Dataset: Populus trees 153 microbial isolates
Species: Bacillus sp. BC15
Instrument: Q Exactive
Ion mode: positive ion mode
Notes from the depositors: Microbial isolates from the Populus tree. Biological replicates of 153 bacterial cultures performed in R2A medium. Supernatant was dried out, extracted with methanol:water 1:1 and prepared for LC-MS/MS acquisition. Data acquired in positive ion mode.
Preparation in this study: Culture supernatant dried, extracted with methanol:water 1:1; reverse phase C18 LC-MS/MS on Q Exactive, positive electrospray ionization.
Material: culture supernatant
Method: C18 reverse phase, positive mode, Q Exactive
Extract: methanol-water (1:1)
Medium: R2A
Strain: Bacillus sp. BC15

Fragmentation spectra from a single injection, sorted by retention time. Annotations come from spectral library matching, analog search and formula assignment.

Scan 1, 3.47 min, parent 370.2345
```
{126.0551, 4}
{128.1071, 4}
{169.1339, 2}
{211.1444, 13} <C11H19N2O2+>
{215.1394, 100} <C10H19N2O3+>
{216.1429, 5}
```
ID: Likely formula C18H31N3O5 ([M+H]+, ion C18H32N3O5+). Confidence 0.99.
Structure candidates for C18H31N3O5 [M+H]+, most likely first: CCC(C)C(NC(C)=O)C(=O)N1CCCC1C(=O)NC(C(=O)O)C(C)C (in silico) 0.10; CC(=O)NC(CC(C)C)C(=O)N1CCCC1C(=O)NC(C(=O)O)C(C)C (in silico) 0.03; none of these 0.87

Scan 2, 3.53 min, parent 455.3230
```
{126.0551, 3} <C6H8NO2+>
{183.1494, 56} <C10H19N2O+>
{184.1528, 3}
{211.1443, 100} <C11H19N2O2+>
{212.1479, 8}
{229.1551, 3} <C11H21N2O3+>
{245.1862, 17} <C12H25N2O3+>
{324.2287, 14} <C17H30N3O3+>
{342.2392, 72} <C17H32N3O4+>
{343.2425, 11}
{455.3233, 23} <C23H43N4O5+ (precursor)>
```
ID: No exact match. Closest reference: diprotin A, CCC(C)C(N)C(=O)N1CCCC1C(=O)NC(C(=O)O)C(C)CC ([M+H]+ 342.2387), shifted by +113.0841 (+C6H11NO). Ion C23H43N4O5+, neutral C23H42N4O5. Treat the relationship as a lead only.

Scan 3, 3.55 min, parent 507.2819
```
{120.0809, 100}
{121.0844, 6}
{131.1180, 8} <C6H15N2O+>
{201.1236, 10} <C9H17N2O3+>
{229.1186, 61} <C10H17N2O4+>
{235.1080, 51} <C12H15N2O3+>
{263.1030, 39} <C13H15N2O4+>
{279.1707, 28} <C15H23N2O3+>
{313.1552, 6} <C18H21N2O3+>
{330.1816, 22} <C18H24N3O3+>
{331.1657, 6} <C18H23N2O4+>
{348.1922, 53} <C18H26N3O4+>
{349.1954, 7}
{376.1870, 22} <C19H26N3O5+>
{394.1590, 13}
{394.1978, 15} <C19H28N3O6+>
{443.2657, 8} <C24H35N4O4+ (loss of CH2O2 + H2O)>
{507.2819, 9} <C25H39N4O7+ (precursor)>
```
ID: Likely formula C25H38N4O7 ([M+H]+, ion C25H39N4O7+). Class: Polypeptides. Confidence 1.00.

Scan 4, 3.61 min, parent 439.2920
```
{116.0707, 3}
{120.0810, 6}
{126.0552, 5} <C6H8NO2+>
{129.1024, 3}
{132.1020, 4}
{183.1495, 52} <C10H19N2O+>
{184.1528, 3}
{195.1133, 4}
{211.1444, 54} <C11H19N2O2+>
{212.1477, 4}
{229.1550, 76} <C11H21N2O3+>
{230.1581, 4}
{308.1969, 9} <C16H26N3O3+>
{326.2079, 100} <C16H28N3O4+>
{327.2116, 10}
{393.2865, 9} <C21H37N4O3+ (loss of CH2O2)>
{421.2820, 3}
{439.2920, 10} <C22H39N4O5+ (precursor)>
```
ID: Likely formula C22H38N4O5 ([M+H]+, ion C22H39N4O5+). Class: Polypeptides. Confidence 0.98.
Structure candidates for C22H38N4O5 [M+H]+, most likely first: CC(C)CC(N)C(=O)N1CCCC1C(=O)N1CCCC1C(=O)NC(CC(C)C)C(=O)O 0.09; CCC(C)C(N)C(=O)N1CCCC1C(=O)N1CCCC1C(=O)NC(CC(C)C)C(=O)O (in silico) 0.07; CCC(C)C(NC(=O)C1CCCN1C(=O)C1CCCN1C(=O)C(N)CC(C)C)C(=O)O (in silico) 0.04; CCC(C)C(N)C(=O)N1CCCC1C(=O)N1CCCC1C(=O)NC(C(=O)O)C(C)CC (in silico) 0.04; none of these 0.76

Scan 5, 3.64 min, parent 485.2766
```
{132.0809, 20} <C9H10N+>
{201.1389, 100} <C13H17N2+>
{202.1424, 8}
{229.1340, 56} <C14H17N2O+>
{230.1375, 6}
{241.1550, 21} <C12H21N2O3+>
{257.1288, 69} <C15H17N2O2+>
{258.1323, 7}
{388.2236, 6} <C21H30N3O4+ (loss of C5H7NO)>
{485.2762, 2} <C26H37N4O5+ (precursor)>
```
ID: Likely formula C26H36N4O5 ([M+H]+, ion C26H37N4O5+). Class: Carboxylic acids and derivatives. Confidence 0.95.

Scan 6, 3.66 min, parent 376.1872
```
{113.0347, 2}
{120.0810, 100}
{121.0842, 5}
{130.0653, 11} <C9H8N+>
{132.1021, 2}
{141.1023, 6} <C7H13N2O+>
{166.0865, 45} <C9H12NO2+>
{167.0895, 3}
{169.0974, 17} <C8H13N2O2+>
{184.0970, 4} <C9H14NO3+>
{211.1080, 84} <C10H15N2O3+>
{212.0920, 5} <C10H14NO4+>
{212.1116, 4}
{217.1342, 3}
{229.1187, 4}
{229.1550, 6} <C11H21N2O3+>
{245.1499, 4} <C11H21N2O4+>
{359.1603, 3}
```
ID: The ion is C19H26N3O5+. Confidence 1.00.

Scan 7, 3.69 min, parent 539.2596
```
{120.0810, 8}
{133.0861, 14}
{141.1022, 14} <C7H13N2O+>
{183.1244, 26} <C8H15N4O+>
{215.1184, 7} <C13H15N2O+>
{242.1291, 5} <C14H16N3O+>
{243.1134, 7} <C14H15N2O2+>
{243.1495, 5} <C15H19N2O+>
{270.1240, 8} <C15H16N3O2+>
{285.1711, 11}
{330.1923, 5}
{339.1712, 11} <C20H23N2O3+>
{348.2034, 27} <C17H26N5O3+>
{436.2234, 12} <C25H30N3O4+>
{478.2459, 17} <C26H32N5O4+ (loss of CH3NO2)>
{495.2720, 100} <C26H35N6O4+ (loss of CO2)>
{496.2756, 18}
{539.2614, 30} <C27H35N6O6+ (precursor)>
```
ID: Likely formula C27H34N6O6 ([M+H]+, ion C27H35N6O6+). Class: Carboxylic acids and derivatives. Confidence 0.94.

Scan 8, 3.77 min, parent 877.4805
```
{114.8914, 1}
{149.8939, 1}
{227.1758, 1}
{258.8073, 2}
{334.1727, 1}
{481.2452, 2}
{508.3827, 2}
{622.9683, 2}
{686.3865, 7}
{714.4026, 1}
{730.4108, 6} <C34H57N7NaO9+>
{761.7833, 1}
{833.4542, 58}
{834.4580, 19}
{859.4692, 3} <C43H64N8NaO9+ (loss of H2O)>
{860.4733, 2}
{877.4807, 100} <C43H66N8NaO10+ (precursor)>
```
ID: Likely formula C43H66N8O10 ([M+Na]+, ion C43H66N8NaO10+). Confidence 0.96.

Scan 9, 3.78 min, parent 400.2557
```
{112.0871, 4} <C5H10N3+>
{113.0710, 1}
{115.0867, 3} <C5H11N2O+>
{116.0708, 4} <C5H10NO2+>
{158.0927, 22} <C6H12N3O2+>
{159.0961, 1}
{175.1192, 11} <C6H15N4O2+>
{198.1490, 5} <C11H20NO2+>
{226.1442, 1} <C12H20NO3+>
{340.2236, 1} <C17H30N3O4+ (loss of CH4N2O)>
{341.2076, 1} <C17H29N2O5+ (loss of CH5N3)>
{358.2340, 1}
{366.2024, 1}
{382.2456, 1} <C18H32N5O4+ (loss of H2O)>
{383.2290, 1} <C18H31N4O5+ (loss of NH3)>
{400.2560, 100} <C18H34N5O5+ (precursor)>
```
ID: Likely formula C18H33N5O5 ([M+H]+, ion C18H34N5O5+). Class: Carboxylic acids and derivatives. Confidence 0.97.

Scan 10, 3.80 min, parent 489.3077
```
{120.0809, 26}
{183.1494, 43} <C10H19N2O+>
{199.1805, 5} <C11H23N2O+>
{211.1444, 67} <C11H19N2O2+>
{212.1479, 4}
{217.1339, 77} <C13H17N2O+>
{218.1375, 6}
{227.1757, 6} <C12H23N2O2+>
{229.1550, 4} <C11H21N2O3+>
{245.1289, 100} <C14H17N2O2+>
{245.1863, 24} <C12H25N2O3+>
{246.1323, 9}
{263.1396, 6} <C14H19N2O3+>
{342.2393, 51} <C17H32N3O4+>
{343.2423, 6}
{358.2131, 20} <C20H28N3O3+>
{376.2238, 8} <C20H30N3O4+>
{489.3079, 23} <C26H41N4O5+ (precursor)>
```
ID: Likely formula C26H40N4O5 ([M+H]+, ion C26H41N4O5+). Class: Polypeptides. Confidence 1.00.

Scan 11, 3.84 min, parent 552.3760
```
{120.0812, 3}
{183.1495, 55} <C10H19N2O+>
{184.1532, 2}
{211.1444, 100} <C11H19N2O2+>
{212.1482, 5}
{229.1551, 92} <C11H21N2O3+>
{230.1587, 7}
{245.1865, 7} <C12H25N2O3+>
{308.1973, 7} <C16H26N3O3+>
{324.2286, 14} <C17H30N3O3+>
{342.2393, 65} <C17H32N3O4+>
{343.2426, 7}
{421.2810, 4} <C22H37N4O4+>
{439.2924, 2}
{455.3234, 3}
{552.3765, 8} <C28H50N5O6+ (precursor)>
```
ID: Likely formula C28H49N5O6 ([M+H]+, ion C28H50N5O6+). Confidence 1.00.
Structure candidates for C28H49N5O6 [M+H]+, most likely first: CCC(C)C(N)C(=O)N1CCCC1C(=O)NC(C(=O)N1CCCC1C(=O)NC(C(=O)O)C(C)CC)C(C)CC (in silico) 0.10; CC(C)CC(NC(=O)C(CC(C)C)NC(=O)C1CCCN1C(=O)C(CC(C)C)NC(=O)C1CCCN1)C(=O)O 0.04; none of these 0.86

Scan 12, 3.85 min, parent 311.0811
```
{108.0444, 7} <C6H6NO+>
{155.0690, 1}
{156.0115, 34} <C6H6NO2S+>
{156.0769, 32} <C6H10N3O2+>
{157.0150, 1}
{157.0802, 1}
{218.0232, 9} <C6H8N3O4S+ (loss of C6H7N)>
{236.0337, 1}
{245.1035, 15} <C12H13N4O2+ (loss of H2O2S)>
{246.1072, 1}
{311.0811, 100} <C12H15N4O4S+ (precursor)>
```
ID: Neutral formula C12H14N4O4S ([M+H]+); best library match Sulfadimethoxine, SMILES COc1cc(NS(=O)(=O)c2ccc(N)cc2)nc(OC)n1. Compound class: Benzenoids > Benzene and substituted derivatives.

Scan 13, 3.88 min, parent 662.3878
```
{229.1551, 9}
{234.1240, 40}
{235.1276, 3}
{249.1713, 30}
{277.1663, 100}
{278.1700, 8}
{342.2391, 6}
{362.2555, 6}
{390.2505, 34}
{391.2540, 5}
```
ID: No annotation.

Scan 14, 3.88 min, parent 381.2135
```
{110.0714, 35} <C5H8N3+>
{166.0865, 7} <C9H12NO2+>
{194.1288, 3}
{222.1241, 100} <C11H16N3O2+>
{223.0540, 6}
{223.1279, 6}
{250.1190, 71} <C12H16N3O3+>
{251.1230, 5}
{268.1296, 23} <C12H18N3O4+>
{335.2079, 4}
{363.2031, 4} <C18H27N4O4+ (loss of H2O)>
{381.2139, 42} <C18H29N4O5+ (precursor)>
```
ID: Likely formula C18H28N4O5 ([M+H]+, ion C18H29N4O5+). Class: Carboxylic acids and derivatives. Confidence 0.99.

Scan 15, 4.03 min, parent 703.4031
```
{183.1493, 9} <C10H19N2O+>
{201.1237, 4} <C9H17N2O3+>
{211.1443, 6} <C11H19N2O2+>
{213.0872, 30} <C9H13N2O4+>
{213.1601, 7} <C11H21N2O2+>
{229.1186, 5} <C10H17N2O4+>
{298.1765, 7} <C14H24N3O4+>
{326.1714, 100} <C15H24N3O5+>
{327.1744, 9}
{397.2448, 10}
{411.2607, 43}
{412.2649, 5}
{425.2398, 28} <C20H33N4O6+>
{439.2555, 31} <C21H35N4O6+>
{440.2589, 5}
{510.3290, 21} <C25H44N5O6+>
{538.3238, 10} <C26H44N5O7+>
{703.4017, 5} <C35H55N6O9+ (precursor)>
```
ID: Likely formula C35H54N6O9 ([M+H]+, ion C35H55N6O9+). Confidence 0.98.

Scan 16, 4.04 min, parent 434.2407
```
{103.0391, 1} <C4H7O3+>
{112.0870, 5} <C5H10N3+>
{113.0711, 1}
{115.0868, 4} <C5H11N2O+>
{116.0708, 5} <C5H10NO2+>
{120.0809, 9}
{123.0804, 1} <C8H11O+>
{133.0860, 2}
{158.0926, 28} <C6H12N3O2+>
{175.1192, 10} <C6H15N4O2+>
{204.1388, 1} <C13H18NO+>
{232.1335, 9} <C14H18NO2+>
{260.1281, 1}
{287.1714, 1} <C12H23N4O4+>
{375.1919, 1} <C20H27N2O5+ (loss of CH5N3)>
{416.2301, 2} <C21H30N5O4+ (loss of H2O)>
{417.2145, 2} <C21H29N4O5+ (loss of NH3)>
{434.2403, 100} <C21H32N5O5+ (precursor)>
```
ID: Likely formula C21H31N5O5 ([M+H]+, ion C21H32N5O5+). Class: Carboxylic acids and derivatives. Confidence 0.98.

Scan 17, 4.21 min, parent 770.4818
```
{120.0809, 4}
{169.1337, 2}
{197.1286, 3}
{199.1442, 5} <C10H19N2O2+>
{217.1339, 2}
{245.1288, 5} <C14H17N2O2+>
{279.1707, 4} <C15H23N2O3+>
{342.1816, 4}
{360.1923, 4}
{376.2235, 11}
{473.2765, 100} <C25H37N4O5+>
{474.2797, 16}
{572.3447, 3}
```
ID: Likely formula C40H63N7O8 ([M+H]+, ion C40H64N7O8+). Class: Polypeptides. Confidence 0.96.
Structure candidates for C40H63N7O8 [M+H]+, most likely first: CC(C)CC(NC(=O)C(Cc1ccccc1)NC(=O)C1CCCN1C(=O)C1CCCN1C(=O)C(NC(=O)C(NC(=O)C(N)C(C)C)C(C)C)C(C)C)C(=O)O (in silico) 0.15; none of these 0.85

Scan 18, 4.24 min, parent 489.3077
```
{120.0809, 26}
{126.0550, 3}
{183.1494, 50} <C10H19N2O+>
{211.1443, 70} <C11H19N2O2+>
{212.1478, 4}
{217.1339, 91} <C13H17N2O+>
{218.1373, 10}
{229.1552, 4} <C11H21N2O3+>
{245.1288, 100} <C14H17N2O2+>
{245.1861, 31} <C12H25N2O3+>
{246.1324, 8}
{342.2392, 91} <C17H32N3O4+>
{343.2426, 10}
{358.2131, 19} <C20H28N3O3+>
{359.2168, 4}
{376.2233, 7} <C20H30N3O4+>
{471.2974, 3}
{489.3079, 46} <C26H41N4O5+ (precursor)>
```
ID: Likely formula C26H40N4O5 ([M+H]+, ion C26H41N4O5+). Class: Polypeptides. Confidence 1.00.

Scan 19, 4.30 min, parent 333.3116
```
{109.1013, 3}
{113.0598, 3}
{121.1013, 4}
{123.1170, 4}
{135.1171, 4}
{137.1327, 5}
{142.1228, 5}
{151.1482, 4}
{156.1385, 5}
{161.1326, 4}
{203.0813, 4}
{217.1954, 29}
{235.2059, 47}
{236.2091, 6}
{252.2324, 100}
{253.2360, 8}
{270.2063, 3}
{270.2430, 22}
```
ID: No confident match or formula.

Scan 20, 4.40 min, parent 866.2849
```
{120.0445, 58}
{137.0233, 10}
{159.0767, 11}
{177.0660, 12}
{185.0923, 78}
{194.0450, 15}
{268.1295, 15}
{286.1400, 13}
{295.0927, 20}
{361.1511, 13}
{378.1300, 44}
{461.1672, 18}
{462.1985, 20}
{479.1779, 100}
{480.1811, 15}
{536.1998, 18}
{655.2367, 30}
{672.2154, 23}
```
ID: Unassigned.

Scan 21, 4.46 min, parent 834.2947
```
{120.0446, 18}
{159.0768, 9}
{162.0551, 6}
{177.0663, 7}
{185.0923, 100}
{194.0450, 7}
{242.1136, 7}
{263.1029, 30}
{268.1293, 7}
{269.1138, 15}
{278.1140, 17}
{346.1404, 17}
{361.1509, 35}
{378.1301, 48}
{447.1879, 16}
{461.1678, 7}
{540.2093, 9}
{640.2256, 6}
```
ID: Unassigned.

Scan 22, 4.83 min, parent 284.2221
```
{107.0856, 10} <C8H11+>
{109.1013, 14} <C8H13+>
{111.0806, 3} <C7H11O+>
{111.1169, 3} <C8H15+>
{120.0809, 28}
{121.1013, 46} <C9H13+>
{123.1169, 5} <C9H15+>
{135.1169, 15} <C10H15+>
{137.1326, 4} <C10H17+>
{139.1118, 4} <C9H15O+>
{166.0865, 19}
{177.1640, 48} <C13H21+>
{178.1671, 3}
{195.1745, 19} <C13H23O+ (loss of C3H7NO2)>
{221.1904, 3} <C15H25O+ (loss of CH5NO2)>
{238.2168, 18} <C15H28NO+ (loss of CH2O2)>
{266.2117, 7} <C16H28NO2+ (loss of H2O)>
{284.2224, 100} <C16H30NO3+ (precursor)>
```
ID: The ion is C16H30NO3+. Class: Carboxylic acids and derivatives. Confidence 1.00.

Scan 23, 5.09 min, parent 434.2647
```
{113.0597, 2}
{120.0809, 50}
{121.0842, 3}
{123.0805, 3}
{128.1071, 9} <C7H14NO+>
{162.0915, 100} <C10H12NO+>
{163.0948, 6}
{229.1703, 11} <C15H21N2+>
{245.1861, 9} <C12H25N2O3+>
{247.1803, 2}
{257.1651, 14} <C16H21N2O+>
{275.1757, 86} <C16H23N2O2+>
{276.1790, 9}
{285.1600, 5} <C17H21N2O2+>
{287.1967, 4} <C14H27N2O4+>
{303.1708, 9} <C17H23N2O3+>
```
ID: Likely formula C23H35N3O5 ([M+H]+, ion C23H36N3O5+). Confidence 0.99.

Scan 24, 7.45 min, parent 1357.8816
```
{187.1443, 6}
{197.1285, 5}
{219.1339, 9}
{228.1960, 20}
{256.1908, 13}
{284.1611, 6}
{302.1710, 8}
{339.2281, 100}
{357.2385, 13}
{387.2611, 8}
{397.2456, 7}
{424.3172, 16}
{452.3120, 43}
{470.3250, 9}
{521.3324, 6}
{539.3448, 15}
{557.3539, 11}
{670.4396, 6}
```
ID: No confident match or formula.

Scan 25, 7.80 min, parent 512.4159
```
{131.0704, 2}
{133.0860, 100} <C6H13O3+>
{134.0893, 4}
{177.1123, 26} <C8H17O4+>
{195.1228, 2}
{221.1386, 4} <C10H21O5+>
{239.1491, 6} <C10H23O6+>
{283.1753, 6} <C12H27O7+>
{327.2016, 33} <C14H31O8+>
{328.2051, 3}
```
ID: Likely formula C26H54O8 ([M+NH4]+, ion C26H58NO8+). Class: Organooxygen compounds. Confidence 0.96.
Structure candidates for C26H54O8 [M+NH4]+, most likely first: Dodecylheptaglycol, CCCCCCCCCCCCOCCOCCOCCOCCOCCOCCOCCO 0.38; CCCCCCCCCCC(C)OCCOCCOCCOCCOCCOCCOCCO (in silico) 0.04; CCCCCCCC(CCCC)OCCOCCOCCOCCOCCOCCOCCO 0.04; none of these 0.54

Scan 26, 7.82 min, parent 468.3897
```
{123.0805, 3}
{133.0860, 100}
{134.0894, 2}
{177.1123, 33}
{195.1229, 8} <C8H19O5+>
{221.1389, 3}
{239.1492, 6} <C10H23O6+>
{283.1754, 71} <C12H27O7+>
{284.1787, 6}
```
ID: Likely formula C24H50O7 ([M+NH4]+, ion C24H54NO7+). Class: Organooxygen compounds. Confidence 0.96.
Structure candidates for C24H50O7 [M+NH4]+, most likely first: Hexaethylene glycol monododecyl ether, CCCCCCCCCCCCOCCOCCOCCOCCOCCOCCO 0.30; CCCCCCCCCCC(C)OCCOCCOCCOCCOCCOCCO (in silico) 0.07; CC(C)CC(C)CC(CC(C)C)OCCOCCOCCOCCOCCOCCO 0.07; none of these 0.56

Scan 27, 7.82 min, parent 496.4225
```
{109.1014, 5} <C8H13+>
{113.0599, 6} <C6H9O2+>
{123.0417, 13}
{123.0805, 14} <C8H11O+>
{131.0703, 6} <C6H11O3+>
{133.0861, 96}
{134.0892, 7}
{137.0574, 7}
{139.0752, 5} <C8H11O2+>
{177.1123, 43}
{193.0838, 5}
{195.1228, 10} <C8H19O5+>
{209.0784, 5}
{237.1096, 5}
{239.1493, 9} <C10H23O6+>
{283.1754, 100} <C12H27O7+>
{284.1789, 7}
{496.4214, 7} <C26H58NO7+ (precursor)>
```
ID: Likely formula C26H54O7 ([M+NH4]+, ion C26H58NO7+). Class: Organooxygen compounds. Confidence 0.91.
Structure candidates for C26H54O7 [M+NH4]+, most likely first: 3,6,9,12,15,18-Hexaoxadotriacontan-1-ol, CCCCCCCCCCCCCCOCCOCCOCCOCCOCCOCCO 0.43; CCCCCCCCCCCCC(C)OCCOCCOCCOCCOCCOCCO (in silico) 0.07; none of these 0.50

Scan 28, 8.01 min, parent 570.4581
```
{131.0705, 2}
{133.0860, 100} <C6H13O3+>
{134.0893, 4}
{177.1123, 30} <C8H17O4+>
{221.1387, 4} <C10H21O5+>
{239.1492, 2}
{283.1755, 5} <C12H27O7+>
{327.2015, 5} <C14H31O8+>
{371.2280, 19} <C16H35O9+>
{372.2313, 2}
```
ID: Likely formula C29H60O9 ([M+NH4]+, ion C29H64NO9+). Class: Organooxygen compounds. Confidence 0.92.
Structure candidates for C29H60O9 [M+NH4]+, most likely first: CCCCCCCCCCCC(C)OCCOCCOCCOCCOCCOCCOCCOCCO 0.27; CCCCCCCCCCCCCOCCOCCOCCOCCOCCOCCOCCOCCO 0.18; none of these 0.55

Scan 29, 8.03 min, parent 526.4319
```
{133.0861, 100}
{134.0894, 4}
{177.1123, 26}
{195.1228, 2}
{221.1387, 4}
{239.1492, 5} <C10H23O6+>
{283.1754, 6} <C12H27O7+>
{327.2017, 37} <C14H31O8+>
{328.2050, 4}
```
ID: Likely formula C27H56O8 ([M+NH4]+, ion C27H60NO8+). Class: Organooxygen compounds. Confidence 0.98.
Structure candidates for C27H56O8 [M+NH4]+, most likely first: CCCCCCCCCCCCCOCCOCCOCCOCCOCCOCCOCCO 0.17; CCCCCCCCCCCC(C)OCCOCCOCCOCCOCCOCCOCCO (in silico) 0.09; none of these 0.74
